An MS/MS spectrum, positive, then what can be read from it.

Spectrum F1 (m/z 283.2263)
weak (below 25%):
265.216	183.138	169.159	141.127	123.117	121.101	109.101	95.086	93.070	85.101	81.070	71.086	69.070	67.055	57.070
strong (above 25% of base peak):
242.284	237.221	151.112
Composition C17H31O3+; not identified further. Retention time: 317 s.

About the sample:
Source: Homo sapiens
Instrument: Q Exactive
Study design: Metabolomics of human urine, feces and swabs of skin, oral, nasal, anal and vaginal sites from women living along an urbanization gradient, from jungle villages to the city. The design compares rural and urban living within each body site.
Extract: ethanol-water (9:1)
Method: C18 positive ESI, Q Exactive
Clinical group: healthy
Material: arm skin
Project: Amerindians UrbanizationGradient
